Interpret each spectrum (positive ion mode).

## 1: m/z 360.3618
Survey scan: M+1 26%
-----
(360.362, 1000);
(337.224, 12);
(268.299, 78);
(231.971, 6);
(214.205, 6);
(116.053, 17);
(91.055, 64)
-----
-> Cetalkonium, CCCCCCCCCCCCCCCC[N+](C)(C)Cc1ccccc1 or a close isomer (C25H46N, [M]+). Class: Benzene and substituted derivatives. It comes off at 2.2 min. CE 25.
Candidates for C25H46N [M]+, with the chance of each: Cetalkonium, CCCCCCCCCCCCCCCC[N+](C)(C)Cc1ccccc1 (91%) | none of these (9%)
Peak formulas, by exact mass: 91.055 = C7H7+ | 268.299 = C18H38N+ loss of C7H8 | 360.362 = precursor

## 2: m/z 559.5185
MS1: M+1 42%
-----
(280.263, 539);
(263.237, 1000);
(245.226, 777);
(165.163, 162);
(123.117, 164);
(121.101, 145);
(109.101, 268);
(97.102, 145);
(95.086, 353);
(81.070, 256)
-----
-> The ion is C36H67N2O2+. It comes off at 2.2 min. CE 25.
Peak formulas, by exact mass: 81.070 = C6H9+ | 95.086 = C7H11+ | 97.102 = C7H13+ | 109.101 = C8H13+ | 121.101 = C9H13+ | 123.117 = C9H15+ | 165.163 = C12H21+ | 245.226 = C18H29+ | 263.237 = C18H31O+ | 280.263 = C18H34NO+

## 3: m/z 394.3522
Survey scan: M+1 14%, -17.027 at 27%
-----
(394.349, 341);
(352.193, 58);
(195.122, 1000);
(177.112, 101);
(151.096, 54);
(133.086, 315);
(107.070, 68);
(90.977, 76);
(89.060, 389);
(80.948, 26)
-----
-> C21H48NO5+; most likely C21H44O5 as [M+NH4]+. No structure assigned. Class: Organooxygen compounds. It comes off at 2.3 min. CE 25.
Candidates for C21H44O5 [M+NH4]+, with the chance of each: 2-[2-[2-(2-tridecoxyethoxy)ethoxy]ethoxy]ethanol, CCCCCCCCCCCCCOCCOCCOCCOCCO (13%) | 2-[2-[2-(2-tridecan-7-yloxyethoxy)ethoxy]ethoxy]ethanol, CCCCCCC(CCCCCC)OCCOCCOCCOCCO (6%) | CCCCCCCCCCCC(C)OCCOCCOCCOCCO (in silico) (4%) | none of these (77%)
Peak formulas, by exact mass: 107.070 = C4H11O3+ | 151.096 = C6H15O4+ | 195.122 = C8H19O5+ loss of C13H29N | 394.349 = precursor

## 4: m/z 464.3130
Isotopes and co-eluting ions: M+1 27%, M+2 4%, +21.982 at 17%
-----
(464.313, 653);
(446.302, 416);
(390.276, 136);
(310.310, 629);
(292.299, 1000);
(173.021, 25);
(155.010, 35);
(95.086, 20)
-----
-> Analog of LPE O-16:1; mass difference +26.0157, +C2H2. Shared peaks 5, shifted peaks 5. Formula C23H46NO6P, [M+H]+. Likely change: C2H2 more (two carbons and a double bond). It comes off at 2.4 min. CE 25.
Peak formulas, by exact mass: 95.086 = C7H11+ | 155.010 = C3H8O5P+ | 292.299 = C20H38N+ loss of C3H9O6P | 310.310 = C20H40NO+ loss of C3H7O5P | 446.302 = C23H45NO5P+ loss of H2O | 464.313 = precursor

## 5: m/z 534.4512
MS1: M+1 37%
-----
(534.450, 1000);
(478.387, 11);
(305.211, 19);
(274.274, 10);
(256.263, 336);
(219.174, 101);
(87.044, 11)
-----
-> Ion formula probably C33H60NO4+. It comes off at 2.4 min. CE 25.
Peak formulas, by exact mass: 219.174 = C15H23O+ | 256.263 = C16H34NO+ | 305.211 = C19H29O3+ | 534.450 = precursor

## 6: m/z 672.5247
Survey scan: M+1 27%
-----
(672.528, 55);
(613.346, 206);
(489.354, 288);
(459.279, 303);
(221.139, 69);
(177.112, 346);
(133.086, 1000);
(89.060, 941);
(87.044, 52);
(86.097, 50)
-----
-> C34H74NO11+; most likely C34H70O11 as [M+NH4]+. No structure assigned. It comes off at 2.4 min. CE 25.
Candidates for C34H70O11 [M+NH4]+, with the chance of each: CCCCCCCCCCCCCCOCCOCCOCCOCCOCCOCCOCCOCCOCCOCCO (28%) | CCCCCCCCCCCCC(C)OCCOCCOCCOCCOCCOCCOCCOCCOCCOCCO (in silico) (5%) | none of these (67%)
Peak formulas, by exact mass: 87.044 = C4H7O2+ | 89.060 = C4H9O2+ | 133.086 = C6H13O3+ | 177.112 = C8H17O4+ | 221.139 = C10H21O5+ | 459.279 = C20H43O11+ | 672.528 = precursor

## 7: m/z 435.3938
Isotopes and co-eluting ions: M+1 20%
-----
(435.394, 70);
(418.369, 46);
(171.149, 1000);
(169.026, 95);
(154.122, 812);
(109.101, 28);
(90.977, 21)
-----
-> The ion is C27H51N2O2+. It comes off at 2.5 min. CE 25.
Peak formulas, by exact mass: 154.122 = C9H16NO+ | 171.149 = C9H19N2O+ | 418.369 = C27H48NO2+ loss of NH3 | 435.394 = precursor

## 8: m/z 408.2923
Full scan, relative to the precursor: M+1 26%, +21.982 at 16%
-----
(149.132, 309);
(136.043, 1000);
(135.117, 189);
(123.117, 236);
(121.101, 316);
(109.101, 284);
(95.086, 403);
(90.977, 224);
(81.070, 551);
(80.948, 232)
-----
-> C24H42NO2S+; most likely C24H41NO2S as [M+H]+. No structure assigned. Class: Prenol lipids. It comes off at 2.6 min. CE 25.
Candidates for C24H41NO2S [M+H]+, with the chance of each: COC(=O)C(N)CSCC=C(C)CCC=C(C)CCC=C(C)CCC=C(C)C (37%) | COC(=O)C(CS)NCC=C(C)CCC=C(C)CCC=C(C)CCC=C(C)C (4%) | COC(=O)C(N)CSC(C=C(C)CCC=C(C)C)CC=C(C)CCC=C(C)C (3%) | none of these (56%)
Peak formulas, by exact mass: 81.070 = C6H9+ | 95.086 = C7H11+ | 109.101 = C8H13+ | 121.101 = C9H13+ | 123.117 = C9H15+ | 135.117 = C10H15+ | 136.043 = C4H10NO2S+ | 149.132 = C11H17+

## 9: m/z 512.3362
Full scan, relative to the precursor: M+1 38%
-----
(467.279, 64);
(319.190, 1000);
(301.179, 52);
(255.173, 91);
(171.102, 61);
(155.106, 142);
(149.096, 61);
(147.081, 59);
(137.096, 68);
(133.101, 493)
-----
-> Formula only (level 4): ion C31H46NO5+; adduct uncertain. It comes off at 2.6 min. CE 25.
Peak formulas, by exact mass: 133.101 = C10H13+ | 137.096 = C9H13O+ | 147.081 = C10H11O+ | 149.096 = C10H13O+ | 155.106 = C9H15O2+ | 171.102 = C9H15O3+ | 301.179 = C19H25O3+ | 319.190 = C19H27O4+ loss of C12H19NO | 467.279 = C29H39O5+ loss of C2H7N

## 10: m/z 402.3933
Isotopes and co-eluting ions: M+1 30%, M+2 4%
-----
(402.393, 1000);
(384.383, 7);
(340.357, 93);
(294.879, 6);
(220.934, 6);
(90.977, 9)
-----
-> C24H52NO3+; most likely C24H51NO3 as [M+H]+. No structure assigned. It comes off at 2.6 min. CE 25.
Candidates for C24H51NO3 [M+H]+, with the chance of each: 2-[2-(2-hydroxyethoxy)ethyl-octadecylamino]ethanol, CCCCCCCCCCCCCCCCCCN(CCO)CCOCCO (12%) | none of these (88%)
Peak formulas, by exact mass: 340.357 = C22H46NO+ loss of C2H6O2 | 384.383 = C24H50NO2+ loss of H2O | 402.393 = precursor

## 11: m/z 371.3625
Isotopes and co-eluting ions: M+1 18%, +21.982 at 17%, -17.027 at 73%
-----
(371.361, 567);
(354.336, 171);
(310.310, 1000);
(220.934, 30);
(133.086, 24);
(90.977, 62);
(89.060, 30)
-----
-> C22H47N2O2+; most likely C22H46N2O2 as [M+H]+. No structure assigned. It comes off at 2.6 min. CE 25.
Candidates for C22H46N2O2 [M+H]+, with the chance of each: N-[2-(2-hydroxyethylamino)ethyl]octadecanamide, CCCCCCCCCCCCCCCCCC(=O)NCCNCCO (43%) | N-(2-aminoethyl)-N-(2-hydroxyethyl)octadecanamide, CCCCCCCCCCCCCCCCCC(=O)N(CCN)CCO (16%) | none of these (41%)
Peak formulas, by exact mass: 310.310 = C20H40NO+ loss of C2H7NO | 354.336 = C22H44NO2+ loss of NH3 | 371.361 = precursor

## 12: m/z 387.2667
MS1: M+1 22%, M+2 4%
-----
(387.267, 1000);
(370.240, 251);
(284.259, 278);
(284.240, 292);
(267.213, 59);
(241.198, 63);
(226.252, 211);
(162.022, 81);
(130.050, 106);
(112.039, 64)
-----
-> C20H39N2O3S+; most likely C20H38N2O3S as [M+H]+. No structure assigned. Class: Carboxylic acids and derivatives. It comes off at 2.6 min. CE 25.
Candidates for C20H38N2O3S [M+H]+, with the chance of each: CCCCCCCCCCCCCCC1NC(C(=O)NCC(=O)O)CS1 (in silico) (19%) | none of these (81%)
Peak formulas, by exact mass: 112.039 = C5H6NO2+ | 130.050 = C5H8NO3+ | 162.022 = C5H8NO3S+ | 226.252 = C15H32N+ loss of C5H7NO3S | 241.198 = C15H29S+ loss of C5H10N2O3 | 267.213 = C17H31S+ loss of C3H8N2O3 | 284.240 = C17H34NS+ loss of C3H5NO3 | 284.259 = C17H34NO2+ loss of C3H5NOS | 370.240 = C20H36NO3S+ loss of NH3 | 387.267 = precursor

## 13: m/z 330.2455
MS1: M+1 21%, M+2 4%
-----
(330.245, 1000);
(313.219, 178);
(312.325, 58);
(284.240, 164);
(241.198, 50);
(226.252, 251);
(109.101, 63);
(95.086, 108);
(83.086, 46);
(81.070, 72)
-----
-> C18H36NO2S+; most likely C18H35NO2S as [M+H]+. No structure assigned. Class: Carboxylic acids and derivatives. It comes off at 2.7 min. CE 25.
Candidates for C18H35NO2S [M+H]+, with the chance of each: CCCCCCCCCCCCCCC1NC(C(=O)O)CS1 (in silico) (20%) | none of these (80%)
Peak formulas, by exact mass: 81.070 = C6H9+ | 83.086 = C6H11+ | 95.086 = C7H11+ | 109.101 = C8H13+ | 226.252 = C15H32N+ loss of C3H4O2S | 241.198 = C15H29S+ loss of C3H7NO2 | 284.240 = C17H34NS+ loss of CH2O2 | 313.219 = C18H33O2S+ loss of NH3 | 330.245 = precursor

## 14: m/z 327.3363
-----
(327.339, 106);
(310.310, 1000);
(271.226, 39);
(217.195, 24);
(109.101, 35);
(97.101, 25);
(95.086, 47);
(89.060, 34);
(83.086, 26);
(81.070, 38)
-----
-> C20H43N2O+; most likely C20H42N2O as [M+H]+. No structure assigned. Class: Fatty Acyls. It comes off at 2.7 min. CE 25.
Peak formulas, by exact mass: 95.086 = C7H11+ | 310.310 = C20H40NO+ loss of NH3 | 327.339 = precursor

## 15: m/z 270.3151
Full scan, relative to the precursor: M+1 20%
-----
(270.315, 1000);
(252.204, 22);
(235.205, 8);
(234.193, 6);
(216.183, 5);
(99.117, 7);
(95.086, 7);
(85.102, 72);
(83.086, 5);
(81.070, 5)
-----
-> The ion is C18H40N+. Class: Organonitrogen compounds. It comes off at 2.9 min. CE 25.
Peak formulas, by exact mass: 83.086 = C6H11+ loss of C12H29N | 85.102 = C6H13+ loss of C12H27N | 99.117 = C7H15+ loss of C11H25N | 270.315 = precursor

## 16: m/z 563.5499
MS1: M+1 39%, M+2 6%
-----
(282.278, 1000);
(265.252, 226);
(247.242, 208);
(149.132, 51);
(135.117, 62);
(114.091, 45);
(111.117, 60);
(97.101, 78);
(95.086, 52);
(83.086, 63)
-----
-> The ion is C36H71N2O2+. Class: Fatty Acyls. It comes off at 2.9 min. CE 25.
Peak formulas, by exact mass: 83.086 = C6H11+ | 95.086 = C7H11+ | 97.101 = C7H13+ | 111.117 = C8H15+ | 114.091 = C6H12NO+ | 135.117 = C10H15+ | 149.132 = C11H17+ | 247.242 = C18H31+ | 265.252 = C18H33O+ | 282.278 = C18H36NO+

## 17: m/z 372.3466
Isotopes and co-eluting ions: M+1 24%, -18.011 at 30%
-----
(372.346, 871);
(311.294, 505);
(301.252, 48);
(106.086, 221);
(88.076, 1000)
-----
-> C22H46NO3+; most likely C22H45NO3 as [M+H]+. No structure assigned. Class: Fatty Acyls. It comes off at 2.9 min. CE 25.
Candidates for C22H45NO3 [M+H]+, with the chance of each: N,N-bis(2-hydroxyethyl)octadecanamide, CCCCCCCCCCCCCCCCCC(=O)N(CCO)CCO (28%) | 2-(2-hydroxyethylamino)ethyl octadecanoate, CCCCCCCCCCCCCCCCCC(=O)OCCNCCO (24%) | none of these (48%)
Peak formulas, by exact mass: 88.076 = C4H10NO+ | 106.086 = C4H12NO2+ | 311.294 = C20H39O2+ loss of C2H7NO | 372.346 = precursor

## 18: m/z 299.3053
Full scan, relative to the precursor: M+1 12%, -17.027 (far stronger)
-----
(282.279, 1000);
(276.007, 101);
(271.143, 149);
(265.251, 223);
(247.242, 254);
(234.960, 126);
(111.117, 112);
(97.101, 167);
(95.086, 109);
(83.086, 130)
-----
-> The ion is C18H39N2O+. It comes off at 2.9 min. CE 25.
Peak formulas, by exact mass: 83.086 = C6H11+ | 95.086 = C7H11+ | 97.101 = C7H13+ | 111.117 = C8H15+ loss of C10H24N2O | 282.279 = C18H36NO+ loss of NH3

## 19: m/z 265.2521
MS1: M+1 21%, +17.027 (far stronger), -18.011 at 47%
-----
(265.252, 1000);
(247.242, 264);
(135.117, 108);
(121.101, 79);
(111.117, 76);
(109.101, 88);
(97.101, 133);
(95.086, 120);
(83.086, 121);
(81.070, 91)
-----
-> The ion is C18H33O+. Class: Fatty Acyls. May be an in-source fragment. It comes off at 3.0 min. CE 25.
Peak formulas, by exact mass: 81.070 = C6H9+ loss of C12H24O | 83.086 = C6H11+ loss of C12H22O | 95.086 = C7H11+ loss of C11H22O | 97.101 = C7H13+ loss of C11H20O | 109.101 = C8H13+ loss of C10H20O | 111.117 = C8H15+ loss of C10H18O | 121.101 = C9H13+ loss of C9H20O | 135.117 = C10H15+ loss of C8H18O | 247.242 = C18H31+ loss of H2O | 265.252 = precursor

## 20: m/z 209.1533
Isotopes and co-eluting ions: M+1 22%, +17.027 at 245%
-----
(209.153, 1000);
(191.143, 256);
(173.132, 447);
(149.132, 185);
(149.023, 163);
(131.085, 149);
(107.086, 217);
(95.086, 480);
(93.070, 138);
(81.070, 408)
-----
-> The ion is C13H21O2+. It comes off at 3.1 min. CE 25.
Peak formulas, by exact mass: 81.070 = C6H9+ loss of C7H12O2 | 93.070 = C7H9+ loss of C6H12O2 | 95.086 = C7H11+ loss of C6H10O2 | 107.086 = C8H11+ loss of C5H10O2 | 131.085 = C10H11+ loss of C3H10O2 | 149.132 = C11H17+ loss of C2H4O2 | 173.132 = C13H17+ loss of 2 H2O | 191.143 = C13H19O+ loss of H2O | 209.153 = precursor

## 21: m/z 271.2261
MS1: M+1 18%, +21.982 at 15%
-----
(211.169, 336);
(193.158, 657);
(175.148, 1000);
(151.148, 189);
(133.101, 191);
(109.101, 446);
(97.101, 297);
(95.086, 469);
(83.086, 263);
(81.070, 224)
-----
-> The ion is C16H31O3+. It comes off at 3.1 min. CE 25.
Peak formulas, by exact mass: 81.070 = C6H9+ loss of C10H22O3 | 83.086 = C6H11+ loss of C10H20O3 | 95.086 = C7H11+ loss of C9H20O3 | 97.101 = C7H13+ loss of C9H18O3 | 109.101 = C8H13+ loss of C8H18O3 | 133.101 = C10H13+ loss of C6H18O3 | 151.148 = C11H19+ loss of C5H12O3 | 175.148 = C13H19+ loss of C3H12O3 | 193.158 = C13H21O+ loss of C3H10O2 | 211.169 = C13H23O2+ loss of C3H8O

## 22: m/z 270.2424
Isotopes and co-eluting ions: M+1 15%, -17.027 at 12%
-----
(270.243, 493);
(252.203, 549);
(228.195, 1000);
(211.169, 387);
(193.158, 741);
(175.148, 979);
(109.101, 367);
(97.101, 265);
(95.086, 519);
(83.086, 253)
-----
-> The ion is C16H32NO2+. It comes off at 3.1 min. CE 25.
Peak formulas, by exact mass: 83.086 = C6H11+ loss of C10H21NO2 | 95.086 = C7H11+ loss of C9H21NO2 | 97.101 = C7H13+ loss of C9H19NO2 | 109.101 = C8H13+ loss of C8H19NO2 | 175.148 = C13H19+ loss of C3H13NO2 | 193.158 = C13H21O+ loss of C3H11NO | 211.169 = C13H23O2+ loss of C3H9N | 228.195 = C13H26NO2+ loss of C3H6 | 270.243 = precursor

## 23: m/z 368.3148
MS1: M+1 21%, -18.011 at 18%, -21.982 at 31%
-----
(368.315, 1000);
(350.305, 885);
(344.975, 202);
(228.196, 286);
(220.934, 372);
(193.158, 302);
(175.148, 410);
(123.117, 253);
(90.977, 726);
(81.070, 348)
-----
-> The ion is C22H42NO3+. It comes off at 3.1 min. CE 25.
Peak formulas, by exact mass: 81.070 = C6H9+ | 123.117 = C9H15+ | 175.148 = C13H19+ loss of C9H23NO3 | 193.158 = C13H21O+ loss of C9H21NO2 | 228.196 = C13H26NO2+ loss of C9H16O | 350.305 = C22H40NO2+ loss of H2O | 368.315 = precursor

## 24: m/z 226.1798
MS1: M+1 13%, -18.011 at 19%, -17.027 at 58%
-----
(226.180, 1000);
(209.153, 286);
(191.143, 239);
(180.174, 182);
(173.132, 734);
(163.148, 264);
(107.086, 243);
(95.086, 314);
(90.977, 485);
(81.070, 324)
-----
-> The ion is C13H24NO2+. It comes off at 3.1 min. CE 25.
Peak formulas, by exact mass: 81.070 = C6H9+ loss of C7H15NO2 | 95.086 = C7H11+ loss of C6H13NO2 | 107.086 = C8H11+ loss of C5H13NO2 | 163.148 = C12H19+ loss of CH5NO2 | 173.132 = C13H17+ loss of 2 H2O + NH3 | 180.174 = C12H22N+ loss of CH2O2 | 191.143 = C13H19O+ loss of H2O + NH3 | 209.153 = C13H21O2+ loss of NH3 | 226.180 = precursor

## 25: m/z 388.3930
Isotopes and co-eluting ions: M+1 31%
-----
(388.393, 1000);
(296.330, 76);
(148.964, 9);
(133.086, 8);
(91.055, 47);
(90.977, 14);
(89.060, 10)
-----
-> N-Benzyldimethylstearyl ammonium, CCCCCCCCCCCCCCCCCC[N+](C)(C)Cc1ccccc1 or a close isomer (C27H50N, [M]+). Class: Benzene and substituted derivatives. It comes off at 3.2 min. CE 25.
Candidates for C27H50N [M]+, with the chance of each: N-Benzyldimethylstearyl ammonium, CCCCCCCCCCCCCCCCCC[N+](C)(C)Cc1ccccc1 (97%) | none of these (3%)
Peak formulas, by exact mass: 91.055 = C7H7+ | 296.330 = C20H42N+ loss of C7H8 | 388.393 = precursor

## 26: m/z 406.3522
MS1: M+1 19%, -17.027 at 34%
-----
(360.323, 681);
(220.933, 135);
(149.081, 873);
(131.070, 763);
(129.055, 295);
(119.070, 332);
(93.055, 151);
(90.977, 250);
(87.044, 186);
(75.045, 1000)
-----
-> Formula C22H44O5 ([M+NH4]+), rings plus double bonds: 1. No structure assigned. It comes off at 3.3 min. CE 25.
Peak formulas, by exact mass: 75.045 = C3H7O2+ | 87.044 = C4H7O2+ | 93.055 = C3H9O3+ | 119.070 = C5H11O3+ | 129.055 = C6H9O3+ | 131.070 = C6H11O3+ | 149.081 = C6H13O4+

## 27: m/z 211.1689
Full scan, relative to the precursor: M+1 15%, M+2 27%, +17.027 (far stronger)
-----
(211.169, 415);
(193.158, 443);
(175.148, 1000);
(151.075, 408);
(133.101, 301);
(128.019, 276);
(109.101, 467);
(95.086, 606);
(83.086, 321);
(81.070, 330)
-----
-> The ion is C13H23O2+. It comes off at 3.4 min. CE 25.
Peak formulas, by exact mass: 81.070 = C6H9+ loss of C7H14O2 | 83.086 = C6H11+ loss of C7H12O2 | 95.086 = C7H11+ loss of C6H12O2 | 109.101 = C8H13+ loss of C5H10O2 | 133.101 = C10H13+ loss of C3H10O2 | 175.148 = C13H19+ loss of 2 H2O | 193.158 = C13H21O+ loss of H2O | 211.169 = precursor

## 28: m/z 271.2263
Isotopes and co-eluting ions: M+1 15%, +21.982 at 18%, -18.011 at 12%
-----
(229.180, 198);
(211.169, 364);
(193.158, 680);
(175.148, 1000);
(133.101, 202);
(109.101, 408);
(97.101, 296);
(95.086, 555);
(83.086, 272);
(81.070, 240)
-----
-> The ion is C16H31O3+. It comes off at 3.4 min. CE 25.
Peak formulas, by exact mass: 81.070 = C6H9+ loss of C10H22O3 | 83.086 = C6H11+ loss of C10H20O3 | 95.086 = C7H11+ loss of C9H20O3 | 97.101 = C7H13+ loss of C9H18O3 | 109.101 = C8H13+ loss of C8H18O3 | 133.101 = C10H13+ loss of C6H18O3 | 175.148 = C13H19+ loss of C3H12O3 | 193.158 = C13H21O+ loss of C3H10O2 | 211.169 = C13H23O2+ loss of C3H8O | 229.180 = C13H25O3+ loss of C3H6

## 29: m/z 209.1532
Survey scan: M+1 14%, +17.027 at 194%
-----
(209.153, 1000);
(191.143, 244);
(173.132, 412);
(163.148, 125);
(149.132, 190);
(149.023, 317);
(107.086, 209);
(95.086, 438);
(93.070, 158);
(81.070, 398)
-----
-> The ion is C13H21O2+. It comes off at 3.4 min. CE 25.
Peak formulas, by exact mass: 81.070 = C6H9+ loss of C7H12O2 | 93.070 = C7H9+ loss of C6H12O2 | 95.086 = C7H11+ loss of C6H10O2 | 107.086 = C8H11+ loss of C5H10O2 | 149.132 = C11H17+ loss of C2H4O2 | 163.148 = C12H19+ loss of CH2O2 | 173.132 = C13H17+ loss of 2 H2O | 191.143 = C13H19O+ loss of H2O | 209.153 = precursor

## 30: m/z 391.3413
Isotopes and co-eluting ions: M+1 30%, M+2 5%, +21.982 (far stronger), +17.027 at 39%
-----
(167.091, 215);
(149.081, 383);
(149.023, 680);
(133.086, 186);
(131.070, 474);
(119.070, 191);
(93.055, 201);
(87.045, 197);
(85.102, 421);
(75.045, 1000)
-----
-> C22H47O5+; most likely C22H46O5 as [M+H]+. No structure assigned. It comes off at 3.5 min. CE 25.
Candidates for C22H46O5 [M+H]+, with the chance of each: CC(C)CCCC(C)CCCC(C)CCCOCC(O)COCC(O)CO (24%) | 3-(3-hexadecoxy-2-hydroxypropoxy)propane-1,2-diol, CCCCCCCCCCCCCCCCOCC(O)COCC(O)CO (21%) | 3-(2-hexadecoxy-3-hydroxypropoxy)propane-1,2-diol, CCCCCCCCCCCCCCCCOC(CO)COCC(O)CO (4%) | none of these (51%)
Peak formulas, by exact mass: 75.045 = C3H7O2+ | 85.102 = C6H13+ | 87.045 = C4H7O2+ | 93.055 = C3H9O3+ | 119.070 = C5H11O3+ | 131.070 = C6H11O3+ | 149.081 = C6H13O4+ | 167.091 = C6H15O5+

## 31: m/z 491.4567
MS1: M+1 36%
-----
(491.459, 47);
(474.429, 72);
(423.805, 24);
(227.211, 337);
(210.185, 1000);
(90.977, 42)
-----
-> C31H59N2O2+; most likely C31H58N2O2 as [M+H]+. No structure assigned. It comes off at 3.6 min. CE 25.
Peak formulas, by exact mass: 210.185 = C13H24NO+ | 227.211 = C13H27N2O+ | 474.429 = C31H56NO2+ loss of NH3 | 491.459 = precursor

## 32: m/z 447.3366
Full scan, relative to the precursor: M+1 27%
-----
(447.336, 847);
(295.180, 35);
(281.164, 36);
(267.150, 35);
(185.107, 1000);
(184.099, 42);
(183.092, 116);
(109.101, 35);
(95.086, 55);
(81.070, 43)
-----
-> C30H43N2O+; most likely C30H42N2O as [M+H]+. No structure assigned. Class: Benzene and substituted derivatives. It comes off at 3.6 min. CE 25.
Peak formulas, by exact mass: 81.070 = C6H9+ | 95.086 = C7H11+ | 183.092 = C12H11N2+ | 185.107 = C12H13N2+ | 447.336 = precursor

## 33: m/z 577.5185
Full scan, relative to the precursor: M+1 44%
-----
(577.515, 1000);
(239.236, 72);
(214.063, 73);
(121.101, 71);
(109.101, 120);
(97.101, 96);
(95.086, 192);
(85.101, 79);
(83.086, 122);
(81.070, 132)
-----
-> Unknown. It comes off at 3.6 min. CE 25.

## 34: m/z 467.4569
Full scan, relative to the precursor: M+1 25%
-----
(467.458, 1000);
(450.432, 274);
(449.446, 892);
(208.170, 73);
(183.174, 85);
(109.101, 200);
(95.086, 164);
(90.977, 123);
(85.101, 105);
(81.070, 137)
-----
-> The ion is C29H59N2O2+. It comes off at 3.9 min. CE 25.
Peak formulas, by exact mass: 81.070 = C6H9+ | 85.101 = C6H13+ | 95.086 = C7H11+ | 109.101 = C8H13+ | 183.174 = C12H23O+ | 208.170 = C13H22NO+ | 449.446 = C29H57N2O+ loss of H2O | 450.432 = C29H56NO2+ loss of NH3 | 467.458 = precursor

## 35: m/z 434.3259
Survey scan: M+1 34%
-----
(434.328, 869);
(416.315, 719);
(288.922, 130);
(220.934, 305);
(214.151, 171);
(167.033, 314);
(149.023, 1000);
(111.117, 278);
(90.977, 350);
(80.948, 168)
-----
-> The ion is C26H44NO4+. It comes off at 3.9 min. CE 25.
Peak formulas, by exact mass: 111.117 = C8H15+ | 149.023 = C8H5O3+ | 167.033 = C8H7O4+ | 416.315 = C26H42NO3+ loss of H2O | 434.328 = precursor

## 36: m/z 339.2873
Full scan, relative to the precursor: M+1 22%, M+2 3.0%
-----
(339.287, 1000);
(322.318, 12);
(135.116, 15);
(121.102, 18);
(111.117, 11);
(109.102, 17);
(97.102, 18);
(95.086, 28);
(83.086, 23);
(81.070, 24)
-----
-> Unassigned. It comes off at 3.9 min. CE 25.

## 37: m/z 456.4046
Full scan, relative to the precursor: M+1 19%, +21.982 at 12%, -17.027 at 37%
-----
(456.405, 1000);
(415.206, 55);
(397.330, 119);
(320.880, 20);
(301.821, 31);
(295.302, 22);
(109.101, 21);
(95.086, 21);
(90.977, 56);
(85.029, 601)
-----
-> The ion is C27H54NO4+. It comes off at 4.0 min. CE 25.
Peak formulas, by exact mass: 85.029 = C4H5O2+ | 456.405 = precursor

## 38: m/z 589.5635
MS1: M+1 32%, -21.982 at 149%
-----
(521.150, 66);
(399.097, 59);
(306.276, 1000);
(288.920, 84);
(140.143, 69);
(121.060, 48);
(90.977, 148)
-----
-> The ion is C36H74N2NaO2+. This ion alone may not settle the call. It comes off at 4.2 min. CE 25.
Peak formulas, by exact mass: 140.143 = C9H18N+ | 306.276 = C18H37NNaO+

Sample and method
Sample origin: Homo sapiens
Acquired on: ABI Sciex 6600 TripleTOF
Sample metadata: genotype: circLARP2 knockout; strain: PLC/PRF/5 (PLC) hepatocellular carcinoma cell line; material: Cultured cells; chromatography: HILIC; ACQUITY UPLC BEH Amide (100 x 2.1mm,1.7um)
Project: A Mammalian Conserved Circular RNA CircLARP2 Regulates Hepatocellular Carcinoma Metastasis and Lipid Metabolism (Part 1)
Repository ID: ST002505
